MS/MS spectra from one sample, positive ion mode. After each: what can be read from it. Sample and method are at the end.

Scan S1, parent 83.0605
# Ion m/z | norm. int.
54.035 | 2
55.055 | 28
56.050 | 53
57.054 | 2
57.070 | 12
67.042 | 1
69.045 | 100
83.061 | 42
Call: C4H7N2+; most likely C4H6N2 as [M+H]+. No structure assigned. RT = 0.1 min.
Peaks: 56.050: C3H6N+ loss of HCN; 69.045: C3H5N2+ loss of CH2; 83.061: precursor

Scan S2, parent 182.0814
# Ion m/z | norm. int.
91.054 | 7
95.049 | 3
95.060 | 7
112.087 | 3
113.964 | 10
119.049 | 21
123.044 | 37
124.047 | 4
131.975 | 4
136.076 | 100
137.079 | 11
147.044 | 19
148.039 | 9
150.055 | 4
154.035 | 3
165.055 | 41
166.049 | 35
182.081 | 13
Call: Formula C9H11NO3, ion [M+H]+. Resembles Tyrosine (C(c1ccc(O)cc1)C(N)C(=O)O) but not peak for peak; possibly an isomer. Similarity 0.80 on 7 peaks. RT = 0.5 min.
Peaks: 91.054: C7H7+ loss of C2H5NO3; 95.049: C6H7O+ loss of C3H5NO2; 119.049: C8H7O+ loss of CH5NO2; 123.044: C7H7O2+ loss of C2H5NO; 136.076: C8H10NO+ loss of CH2O2; 147.044: C9H7O2+ loss of H2O + NH3; 165.055: C9H9O3+ loss of NH3; 182.081: precursor

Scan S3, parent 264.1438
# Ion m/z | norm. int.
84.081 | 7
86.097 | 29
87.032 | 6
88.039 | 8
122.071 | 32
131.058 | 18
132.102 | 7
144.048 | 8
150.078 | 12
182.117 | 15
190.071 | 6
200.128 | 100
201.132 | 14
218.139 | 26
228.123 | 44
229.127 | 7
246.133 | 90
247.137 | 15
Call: C11H22NO6+; most likely C11H21NO6 as [M+H]+. No structure assigned. RT = 0.6 min.
Ranked candidates for C11H21NO6 [M+H]+: CC(C)CC(NCC(=O)C(O)C(O)CO)C(=O)O (0.19); CC(C)CC(NCC1(O)OCC(O)C1O)C(=O)O (in silico) (0.06); something else (0.75)
Peaks: 84.081: C5H10N+; 86.097: C5H12N+; 88.039: C3H6NO2+; 132.102: C6H14NO2+; 182.117: C10H16NO2+ loss of CH6O4; 190.071: C7H12NO5+ loss of C4H10O; 200.128: C10H18NO3+ loss of CH2O2 + H2O; 218.139: C10H20NO4+ loss of CH2O2; 228.123: C11H18NO4+ loss of 2 H2O; 246.133: C11H20NO5+ loss of H2O

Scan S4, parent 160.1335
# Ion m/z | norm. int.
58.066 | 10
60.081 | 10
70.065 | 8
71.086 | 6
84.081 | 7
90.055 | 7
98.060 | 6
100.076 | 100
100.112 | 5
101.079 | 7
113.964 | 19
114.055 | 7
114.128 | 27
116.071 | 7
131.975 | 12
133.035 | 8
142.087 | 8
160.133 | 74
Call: Ion formula C8H18NO2+; adduct and structure open. RT = 0.6 min.
Peaks: 58.066: C3H8N+; 60.081: C3H10N+; 70.065: C4H8N+ loss of C4H10O2; 71.086: C5H11+ loss of C3H7NO2; 84.081: C5H10N+ loss of C3H8O2; 90.055: C3H8NO2+ loss of C5H10; 98.060: C5H8NO+ loss of C3H10O; 100.076: C5H10NO+ loss of C3H8O; 100.112: C6H14N+ loss of C2H4O2; 114.128: C7H16N+ loss of CH2O2; 116.071: C5H10NO2+ loss of C3H8; 160.133: precursor

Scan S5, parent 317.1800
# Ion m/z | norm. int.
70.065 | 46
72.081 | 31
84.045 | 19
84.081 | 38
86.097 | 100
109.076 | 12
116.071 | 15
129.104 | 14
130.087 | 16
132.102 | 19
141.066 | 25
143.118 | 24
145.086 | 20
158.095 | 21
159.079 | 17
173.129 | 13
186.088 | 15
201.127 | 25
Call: C13H25N4O5+; most likely C13H24N4O5 as [M+H]+. No structure assigned. RT = 0.7 min.
Ranked candidates for C13H24N4O5 [M+H]+: Gln-Gly-Ile, CCC(C)C(NC(=O)CNC(=O)C(N)CCC(N)=O)C(=O)O (0.09); Gln-Gly-Leu, CC(C)CC(NC(=O)CNC(=O)C(N)CCC(N)=O)C(=O)O (0.05); something else (0.86)
Peaks: 70.065: C4H8N+; 72.081: C4H10N+; 84.045: C4H6NO+; 84.081: C5H10N+; 86.097: C5H12N+; 109.076: C6H9N2+; 116.071: C5H10NO2+; 130.087: C6H12NO2+; 132.102: C6H14NO2+; 141.066: C6H9N2O2+; 143.118: C7H15N2O+; 145.086: C7H13O3+; 159.079: C9H9N3+•; 173.129: C8H17N2O2+; 186.088: C7H12N3O3+; 201.127: C12H15N3+•

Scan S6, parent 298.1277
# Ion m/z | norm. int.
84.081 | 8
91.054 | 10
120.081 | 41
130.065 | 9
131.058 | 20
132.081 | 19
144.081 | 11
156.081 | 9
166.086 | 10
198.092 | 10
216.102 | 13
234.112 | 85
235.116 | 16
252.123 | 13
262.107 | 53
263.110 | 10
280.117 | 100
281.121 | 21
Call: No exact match. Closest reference: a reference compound, O=CC(NC(Cc1ccccc1)C(=O)O)C(O)C(O)C(O)CO ([M+H]+ 328.1391), shifted by -30.0106 (-CH2O). So [M+H]+ of C14H19NO6. The scaffold is a hypothesis. RT = 0.7 min.
Peaks: 91.054: C7H7+; 120.081: C8H10N+; 130.065: C9H8N+; 132.081: C9H10N+; 144.081: C10H10N+; 156.081: C11H10N+; 166.086: C9H12NO2+; 198.092: C13H12NO+; 216.102: C13H14NO2+ loss of CH6O4; 234.112: C13H16NO3+ loss of CH2O2 + H2O; 252.123: C13H18NO4+ loss of CH2O2; 262.107: C14H16NO4+ loss of 2 H2O; 280.117: C14H18NO5+ loss of H2O

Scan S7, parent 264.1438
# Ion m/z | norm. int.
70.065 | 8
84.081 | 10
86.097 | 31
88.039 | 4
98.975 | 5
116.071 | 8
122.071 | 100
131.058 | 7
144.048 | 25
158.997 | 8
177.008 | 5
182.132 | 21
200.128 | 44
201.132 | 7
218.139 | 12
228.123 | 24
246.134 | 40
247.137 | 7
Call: Tentative composition C11H22NO6+. RT = 0.8 min.
Peaks: 70.065: C4H8N+; 84.081: C5H10N+; 86.097: C5H12N+; 88.039: C3H6NO2+; 116.071: C5H10NO2+; 122.071: C8H10O+•; 200.128: C10H18NO3+ loss of CH2O2 + H2O; 218.139: C10H20NO4+ loss of CH2O2; 228.123: C11H18NO4+ loss of 2 H2O; 246.134: C11H20NO5+ loss of H2O

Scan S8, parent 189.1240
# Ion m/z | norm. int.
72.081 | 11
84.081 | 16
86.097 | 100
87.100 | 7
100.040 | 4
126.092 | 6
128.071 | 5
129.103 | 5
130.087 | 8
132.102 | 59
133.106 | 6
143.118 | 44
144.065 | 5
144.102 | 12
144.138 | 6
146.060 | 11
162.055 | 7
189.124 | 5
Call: Ion formula C8H17N2O3+; adduct and structure open. RT = 0.8 min.
Peaks: 72.081: C4H10N+; 84.081: C5H10N+; 86.097: C5H12N+; 100.040: C4H6NO2+ loss of C4H11NO; 126.092: C7H12NO+ loss of CH5NO2; 128.071: C6H10NO2+ loss of C2H7NO; 129.103: C6H13N2O+ loss of C2H4O2; 130.087: C6H12NO2+ loss of C2H5NO; 132.102: C6H14NO2+ loss of C2H3NO; 143.118: C7H15N2O+ loss of CH2O2; 144.065: C6H10NO3+ loss of C2H7N; 144.102: C7H14NO2+ loss of CH3NO; 189.124: precursor

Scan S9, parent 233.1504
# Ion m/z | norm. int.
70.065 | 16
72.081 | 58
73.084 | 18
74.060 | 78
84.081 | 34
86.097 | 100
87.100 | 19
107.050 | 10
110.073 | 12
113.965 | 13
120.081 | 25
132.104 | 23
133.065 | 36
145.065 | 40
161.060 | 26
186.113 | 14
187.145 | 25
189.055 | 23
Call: C10H21N2O4+; most likely C10H20N2O4 as [M+H]+. No structure assigned. Likely class: Carboxylic acids and derivatives. RT = 0.9 min.
Ranked candidates for C10H20N2O4 [M+H]+: Threonylleucine, CC(C)CC(NC(=O)C(N)C(C)O)C(=O)O (0.14); 2-[(3-amino-2-hydroxybutanoyl)amino]-4-methylpentanoic acid, CC(C)CC(NC(=O)C(O)C(C)N)C(=O)O (0.06); something else (0.80)
Peaks: 70.065: C4H8N+; 72.081: C4H10N+; 74.060: C3H8NO+; 84.081: C5H10N+; 86.097: C5H12N+; 107.050: C7H7O+; 120.081: C8H10N+; 133.065: C9H9O+; 186.113: C9H16NO3+ loss of CH5NO; 187.145: C9H19N2O2+ loss of CH2O2

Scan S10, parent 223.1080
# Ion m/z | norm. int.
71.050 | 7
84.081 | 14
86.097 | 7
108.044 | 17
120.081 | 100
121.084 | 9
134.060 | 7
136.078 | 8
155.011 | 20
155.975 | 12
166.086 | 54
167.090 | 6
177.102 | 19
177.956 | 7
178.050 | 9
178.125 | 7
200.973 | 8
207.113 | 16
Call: Level 3: C11H14N2O3 | [M+H]+ | Glycyl-L-phenylalanine or isomer | NCC(=O)NC(Cc1ccccc1)C(=O)O. RT = 0.9 min.
Peaks: 84.081: C5H10N+; 86.097: C5H12N+; 108.044: C6H6NO+; 120.081: C8H10N+; 134.060: C8H8NO+ loss of C3H7NO2; 166.086: C9H12NO2+ loss of C2H3NO; 177.102: C10H13N2O+ loss of CH2O2; 178.050: C9H8NO3+ loss of C2H7N

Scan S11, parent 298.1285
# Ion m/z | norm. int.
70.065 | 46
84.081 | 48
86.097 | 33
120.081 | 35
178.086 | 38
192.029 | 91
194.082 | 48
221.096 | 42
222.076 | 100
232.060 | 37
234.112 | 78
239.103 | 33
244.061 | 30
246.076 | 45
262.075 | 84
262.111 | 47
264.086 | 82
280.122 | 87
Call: C14H20NO6+; most likely C14H19NO6 as [M+H]+. No structure assigned. RT = 0.9 min.
Peaks: 70.065: C4H8N+; 84.081: C5H10N+; 86.097: C5H12N+; 120.081: C8H10N+; 178.086: C10H12NO2+; 194.082: C10H12NO3+; 222.076: C11H12NO4+ loss of C3H8O2; 232.060: C12H10NO4+ loss of C2H10O2; 234.112: C13H16NO3+ loss of CH2O2 + H2O; 246.076: C13H12NO4+ loss of CH8O2; 264.086: C13H14NO5+ loss of CH6O

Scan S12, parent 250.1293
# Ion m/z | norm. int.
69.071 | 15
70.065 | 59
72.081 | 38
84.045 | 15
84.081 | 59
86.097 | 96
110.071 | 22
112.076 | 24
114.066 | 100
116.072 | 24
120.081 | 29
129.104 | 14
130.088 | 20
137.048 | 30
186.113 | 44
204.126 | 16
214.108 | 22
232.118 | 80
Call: C10H20NO6+; most likely C10H19NO6 as [M+H]+. No structure assigned. RT = 0.9 min.
Ranked candidates for C10H19NO6 [M+H]+: Conagenin, CC(O)C(C)C(O)C(=O)NC(C)(CO)C(=O)O (0.11); something else (0.89)
Peaks: 69.071: C5H9+; 70.065: C4H8N+; 72.081: C4H10N+; 84.045: C4H6NO+; 84.081: C5H10N+; 86.097: C5H12N+; 112.076: C6H10NO+; 120.081: C8H10N+; 137.048: C7H7NO2+•; 186.113: C9H16NO3+ loss of CH2O2 + H2O; 214.108: C10H16NO4+ loss of 2 H2O; 232.118: C10H18NO5+ loss of H2O

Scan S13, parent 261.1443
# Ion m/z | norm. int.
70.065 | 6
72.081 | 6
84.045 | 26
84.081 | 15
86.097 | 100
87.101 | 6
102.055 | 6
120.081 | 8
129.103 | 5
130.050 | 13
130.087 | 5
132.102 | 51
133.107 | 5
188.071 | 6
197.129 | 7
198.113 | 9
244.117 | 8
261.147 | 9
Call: Tentative: gamma-Glutamylleucine (C11H20N2O5, [M+H]+), CC(C)CC(NC(=O)CCC(N)C(=O)O)C(=O)O, or a close isomer. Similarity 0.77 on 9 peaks. RT = 1.0 min.
Peaks: 84.045: C4H6NO+; 86.097: C5H12N+; 102.055: C4H8NO2+; 130.050: C5H8NO3+; 132.102: C6H14NO2+; 198.113: C10H16NO3+ loss of CH5NO2; 244.117: C11H18NO5+ loss of NH3; 261.147: precursor

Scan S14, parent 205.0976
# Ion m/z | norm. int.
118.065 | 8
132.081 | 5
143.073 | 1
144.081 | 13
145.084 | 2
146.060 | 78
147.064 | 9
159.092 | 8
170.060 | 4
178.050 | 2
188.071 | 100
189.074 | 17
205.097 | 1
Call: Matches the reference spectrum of Tryptophan. Formula C11H12N2O2, ion [M+H]+, structure c1cccc2[nH]cc(CC(N)C(=O)O)c12. Alternative with the same formula: O=C(O)CNCc1c[nH]c2ccccc12. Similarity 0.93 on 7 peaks. RT = 1.1 min.
Peaks: 118.065: C8H8N+ loss of C3H5NO2; 132.081: C9H10N+ loss of C2H3NO2; 144.081: C10H10N+ loss of CH3NO2; 146.060: C9H8NO+ loss of C2H5NO; 159.092: C10H11N2+ loss of CH2O2; 170.060: C11H8NO+ loss of H2O + NH3; 188.071: C11H10NO2+ loss of NH3; 205.097: precursor

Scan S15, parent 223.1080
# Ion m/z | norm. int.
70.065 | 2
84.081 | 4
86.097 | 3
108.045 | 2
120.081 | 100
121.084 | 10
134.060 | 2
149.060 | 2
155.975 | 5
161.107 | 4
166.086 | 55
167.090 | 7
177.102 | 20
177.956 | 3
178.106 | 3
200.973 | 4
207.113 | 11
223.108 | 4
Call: [M+H]+ of Glycyl-L-phenylalanine (C11H14N2O3); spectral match. NCC(=O)NC(Cc1ccccc1)C(=O)O. RT = 1.1 min.
Peaks: 70.065: C4H8N+; 84.081: C5H10N+; 86.097: C5H12N+; 108.045: C6H6NO+; 120.081: C8H10N+ phenylalanine immonium; 134.060: C8H8NO+ loss of C3H7NO2; 149.060: C9H9O2+ from *C(Cc1ccccc1)C(=O)O; 166.086: C9H12NO2+ from *NC(Cc1ccccc1)C(=O)O; 177.102: C10H13N2O+ loss of CH2O2; 223.108: precursor

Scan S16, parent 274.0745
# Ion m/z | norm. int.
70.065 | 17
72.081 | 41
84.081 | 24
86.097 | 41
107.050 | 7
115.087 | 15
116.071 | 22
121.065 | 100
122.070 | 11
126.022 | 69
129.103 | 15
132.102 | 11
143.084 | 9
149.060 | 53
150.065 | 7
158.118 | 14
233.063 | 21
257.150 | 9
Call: C11H16NO5S+; most likely C11H15NO5S as [M+H]+. No structure assigned. RT = 1.1 min.
Ranked candidates for C11H15NO5S [M+H]+: O=C(CCc1cccc(O)c1)NCCS(=O)(=O)O (in silico) (0.19); something else (0.81)
Peaks: 70.065: C4H8N+; 72.081: C4H10N+; 84.081: C5H10N+; 86.097: C5H12N+; 107.050: C7H7O+; 116.071: C5H10NO2+; 121.065: C8H9O+; 126.022: C2H8NO3S+; 149.060: C9H9O2+; 158.118: C8H16NO2+

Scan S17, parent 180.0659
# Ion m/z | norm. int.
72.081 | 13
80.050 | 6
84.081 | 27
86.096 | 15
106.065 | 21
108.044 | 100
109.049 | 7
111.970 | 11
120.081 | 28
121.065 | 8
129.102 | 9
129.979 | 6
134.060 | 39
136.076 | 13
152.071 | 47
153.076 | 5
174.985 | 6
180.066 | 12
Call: Ion formula C9H10NO3+; adduct and structure open. RT = 1.3 min.
Ranked candidates: 2-[2-formyl-5-(hydroxymethyl)pyrrol-1-yl]propanoic acid, CC(C(=O)O)n1c(C=O)ccc1CO as [M+H-H2O]+ (in silico) (0.12); CC1C(=O)OCc2ccc(C=O)n21 as [M+H]+ (0.08); something else (0.80)
Peaks: 80.050: C5H6N+; 106.065: C7H8N+ loss of C2H2O3; 108.044: C6H6NO+ loss of C3H4O2; 121.065: C8H9O+ loss of CHNO2; 134.060: C8H8NO+ loss of CH2O2; 136.076: C8H10NO+ loss of CO2; 152.071: C8H10NO2+ loss of CO; 180.066: precursor

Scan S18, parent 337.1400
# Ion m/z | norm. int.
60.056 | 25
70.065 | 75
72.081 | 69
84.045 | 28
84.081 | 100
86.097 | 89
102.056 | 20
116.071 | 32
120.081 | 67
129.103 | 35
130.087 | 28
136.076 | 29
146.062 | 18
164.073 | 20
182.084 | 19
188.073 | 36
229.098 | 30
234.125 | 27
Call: C16H21N2O6+; most likely C16H20N2O6 as [M+H]+. No structure assigned. RT = 1.5 min.
Peaks: 70.065: C4H8N+; 72.081: C4H10N+; 84.045: C4H6NO+; 84.081: C5H10N+; 86.097: C5H12N+; 102.056: C4H8NO2+; 116.071: C5H10NO2+; 120.081: C8H10N+; 129.103: C6H13N2O+; 130.087: C6H12NO2+; 136.076: C8H10NO+; 182.084: C12H10N2+•; 229.098: C13H13N2O2+; 234.125: C14H18O3+•

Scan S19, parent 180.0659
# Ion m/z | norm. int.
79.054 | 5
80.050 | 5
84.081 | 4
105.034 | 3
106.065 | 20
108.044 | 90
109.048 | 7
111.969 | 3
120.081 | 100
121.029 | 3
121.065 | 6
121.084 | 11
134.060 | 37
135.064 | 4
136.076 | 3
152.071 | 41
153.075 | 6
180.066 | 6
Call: Ion formula C9H10NO3+; adduct and structure open. RT = 1.5 min.
Peaks: 79.054: C6H7+; 80.050: C5H6N+; 106.065: C7H8N+ loss of C2H2O3; 108.044: C6H6NO+ loss of C3H4O2; 121.065: C8H9O+ loss of CHNO2; 134.060: C8H8NO+ loss of CH2O2; 152.071: C8H10NO2+ loss of CO; 180.066: precursor

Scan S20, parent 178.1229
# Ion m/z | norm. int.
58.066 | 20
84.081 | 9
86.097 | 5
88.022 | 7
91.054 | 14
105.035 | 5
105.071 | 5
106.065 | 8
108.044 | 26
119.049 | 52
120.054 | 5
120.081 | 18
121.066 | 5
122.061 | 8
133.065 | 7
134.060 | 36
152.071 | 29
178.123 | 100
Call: Ion formula C11H16NO+; adduct and structure open. RT = 1.6 min.
Peaks: 58.066: C3H8N+; 84.081: C5H10N+ loss of C6H6O; 86.097: C5H12N+ loss of C6H4O; 91.054: C7H7+ loss of C4H9NO; 105.035: C7H5O+ loss of C4H11N; 105.071: C8H9+ loss of C3H7NO; 106.065: C7H8N+ loss of C4H8O; 108.044: C6H6NO+ loss of C5H10; 119.049: C8H7O+ loss of C3H9N; 120.081: C8H10N+ loss of C3H6O; 122.061: C7H8NO+ loss of C4H8; 133.065: C9H9O+ loss of C2H7N; 134.060: C8H8NO+ loss of C3H8; 178.123: precursor

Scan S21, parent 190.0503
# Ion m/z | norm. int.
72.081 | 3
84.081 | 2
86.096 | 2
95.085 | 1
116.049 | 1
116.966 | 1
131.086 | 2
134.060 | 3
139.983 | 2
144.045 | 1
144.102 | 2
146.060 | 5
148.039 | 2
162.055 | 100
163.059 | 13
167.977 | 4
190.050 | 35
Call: C10H8NO3+; most likely C10H7NO3 as [M+H]+. No structure assigned. RT = 1.6 min.
Ranked candidates for C10H7NO3 [M+H]+: Kynurenic acid, O=C(O)c1cc(=O)c2ccccc2[nH]1 (0.30); 8-hydroxy-2-quinolinecarboxylic acid, O=C(O)c1ccc2cccc(O)c2n1 (0.07); something else (0.63)
Peaks: 146.060: C9H8NO+ loss of CO2; 162.055: C9H8NO2+ loss of CO; 190.050: precursor

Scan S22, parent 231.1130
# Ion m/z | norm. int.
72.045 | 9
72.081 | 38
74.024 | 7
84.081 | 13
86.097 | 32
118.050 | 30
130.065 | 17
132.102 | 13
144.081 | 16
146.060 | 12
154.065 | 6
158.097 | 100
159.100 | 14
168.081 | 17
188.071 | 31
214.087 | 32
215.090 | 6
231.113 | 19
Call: Level 3: C13H14N2O2 | [M+H]+ | Tetrahydroharman-3-carboxylic acid or isomer | CC1NC(C(=O)O)Cc2c1[nH]c1ccccc21. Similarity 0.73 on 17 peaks. RT = 1.8 min.
Peaks: 74.024: C2H4NO2+; 130.065: C9H8N+; 144.081: C10H10N+ loss of C3H5NO2; 146.060: C9H8NO+ loss of C4H7NO; 154.065: C11H8N+ loss of C2H7NO2; 158.097: C11H12N+ loss of C2H3NO2; 168.081: C12H10N+ loss of CH5NO2; 188.071: C11H10NO2+ loss of C2H5N; 214.087: C13H12NO2+ loss of NH3; 231.113: precursor

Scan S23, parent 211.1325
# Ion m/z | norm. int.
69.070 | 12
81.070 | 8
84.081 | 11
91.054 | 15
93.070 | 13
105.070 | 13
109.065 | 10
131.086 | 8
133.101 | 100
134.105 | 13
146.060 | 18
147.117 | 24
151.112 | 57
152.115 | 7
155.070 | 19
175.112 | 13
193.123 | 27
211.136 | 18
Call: Putatively Jasmonic acid (C12H18O3, [M+H]+): CCC=CCC1C(=O)CCC1CC(=O)O. RT = 2.1 min.
Peaks: 69.070: C5H9+ from *CC=CCC; 81.070: C6H9+; 91.054: C7H7+; 93.070: C7H9+; 105.070: C8H9+; 109.065: C7H9O+; 131.086: C10H11+ loss of C2H8O3; 133.101: C10H13+ loss of C2H6O3; 147.117: C11H15+ loss of CH2O2 + H2O; 151.112: C10H15O+ from *C1CCC(=O)C1CC=CCC; 155.070: C8H11O3+ from *CC1C(=O)CCC1CC(=O)O; 175.112: C12H15O+ loss of 2 H2O; 193.123: C12H17O2+ loss of H2O

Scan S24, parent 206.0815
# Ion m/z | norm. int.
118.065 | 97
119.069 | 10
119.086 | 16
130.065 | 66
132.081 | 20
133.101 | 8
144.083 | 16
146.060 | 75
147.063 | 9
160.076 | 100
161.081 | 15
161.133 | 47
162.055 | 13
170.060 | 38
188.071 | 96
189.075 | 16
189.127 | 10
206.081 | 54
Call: C11H11NO3, [M+H]+: Indolelactic acid or an isomer (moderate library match). O=C(O)C(O)Cc1c[nH]c2ccccc12. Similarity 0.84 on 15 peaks. RT = 2.5 min.
Peaks: 118.065: C8H8N+ loss of C3H4O3; 130.065: C9H8N+ loss of C2H4O3; 132.081: C9H10N+ loss of C2H2O3; 146.060: C9H8NO+ loss of C2H4O2; 160.076: C10H10NO+ loss of CH2O2; 170.060: C11H8NO+ loss of 2 H2O; 188.071: C11H10NO2+ loss of H2O; 206.081: precursor

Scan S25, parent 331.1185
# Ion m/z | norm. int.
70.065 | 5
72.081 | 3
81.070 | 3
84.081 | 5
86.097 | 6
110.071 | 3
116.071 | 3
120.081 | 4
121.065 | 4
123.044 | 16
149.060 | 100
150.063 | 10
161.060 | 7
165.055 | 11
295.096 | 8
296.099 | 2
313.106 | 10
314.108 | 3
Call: C18H19O6+; most likely C18H18O6 as [M+H]+. No structure assigned. RT = 2.6 min.
Ranked candidates for C18H18O6 [M+H]+: 3,4-bis[(3,4-dihydroxyphenyl)methyl]oxolan-2-one, O=C1OCC(Cc2ccc(O)c(O)c2)C1Cc1ccc(O)c(O)c1 (0.13); O=C1OCC(Cc2cc(O)cc(O)c2)C1Cc1cc(O)cc(O)c1 (in silico) (0.06); something else (0.81)
Peaks: 123.044: C7H7O2+; 149.060: C9H9O2+; 161.060: C10H9O2+; 165.055: C9H9O3+; 295.096: C18H15O4+ loss of 2 H2O; 313.106: C18H17O5+ loss of H2O

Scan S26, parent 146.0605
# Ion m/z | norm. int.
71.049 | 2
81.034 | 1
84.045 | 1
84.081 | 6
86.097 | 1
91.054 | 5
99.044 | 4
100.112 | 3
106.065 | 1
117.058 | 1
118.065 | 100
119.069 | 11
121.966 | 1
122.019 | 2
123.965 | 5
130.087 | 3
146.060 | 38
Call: Ion formula C9H8NO+; adduct and structure open. RT = 2.7 min.
Peaks: 91.054: C7H7+ loss of C2HNO; 118.065: C8H8N+ loss of CO; 146.060: precursor

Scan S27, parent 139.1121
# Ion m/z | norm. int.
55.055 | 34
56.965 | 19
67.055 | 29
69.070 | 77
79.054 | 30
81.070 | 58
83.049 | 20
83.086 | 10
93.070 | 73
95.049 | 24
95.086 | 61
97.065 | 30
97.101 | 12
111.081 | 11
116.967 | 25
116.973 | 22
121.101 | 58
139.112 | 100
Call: Ion formula C9H15O+; adduct and structure open. RT = 2.9 min.
Peaks: 55.055: C4H7+ loss of C5H8O; 67.055: C5H7+ loss of C4H8O; 69.070: C5H9+ loss of C4H6O; 79.054: C6H7+ loss of C3H8O; 81.070: C6H9+ loss of C3H6O; 83.049: C5H7O+ loss of C4H8; 83.086: C6H11+ loss of C3H4O; 93.070: C7H9+ loss of C2H6O; 95.049: C6H7O+ loss of C3H8; 95.086: C7H11+ loss of C2H4O; 97.065: C6H9O+ loss of C3H6; 97.101: C7H13+ loss of C2H2O; 111.081: C7H11O+ loss of C2H4; 139.112: precursor

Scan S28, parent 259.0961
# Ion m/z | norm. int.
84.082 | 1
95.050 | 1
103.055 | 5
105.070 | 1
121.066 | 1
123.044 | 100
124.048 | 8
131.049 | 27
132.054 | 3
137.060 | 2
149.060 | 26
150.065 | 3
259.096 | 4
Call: Ion formula C15H15O4+; adduct and structure open. RT = 3.3 min.
Peaks: 103.055: C8H7+; 123.044: C7H7O2+; 131.049: C9H7O+; 149.060: C9H9O2+; 259.096: precursor

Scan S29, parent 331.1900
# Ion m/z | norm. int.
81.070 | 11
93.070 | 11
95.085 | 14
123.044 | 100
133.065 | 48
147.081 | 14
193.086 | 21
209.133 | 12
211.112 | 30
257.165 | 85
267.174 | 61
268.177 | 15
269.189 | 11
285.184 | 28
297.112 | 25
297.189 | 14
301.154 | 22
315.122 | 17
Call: Ion formula C20H27O4+; adduct and structure open. RT = 3.4 min.
Peaks: 81.070: C6H9+; 93.070: C7H9+; 95.085: C7H11+; 123.044: C7H7O2+; 133.065: C9H9O+; 147.081: C10H11O+; 193.086: C11H13O3+; 209.133: C16H17+; 211.112: C15H15O+; 267.174: C19H23O+ loss of CH2O2 + H2O; 269.189: C19H25O+ loss of CH2O3; 285.184: C19H25O2+ loss of CH2O2

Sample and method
Organism: Mus musculus
Instrument: Q Exactive
Time: age 10 weeks
Genotype: Ldlr knockout
Health: obstructive sleep apnea model
Material: feces
Treatment: intermittent hypoxia and hypercapnia
Method: RPLC positive mode Q Exactive
Medium: high-fat diet
Project: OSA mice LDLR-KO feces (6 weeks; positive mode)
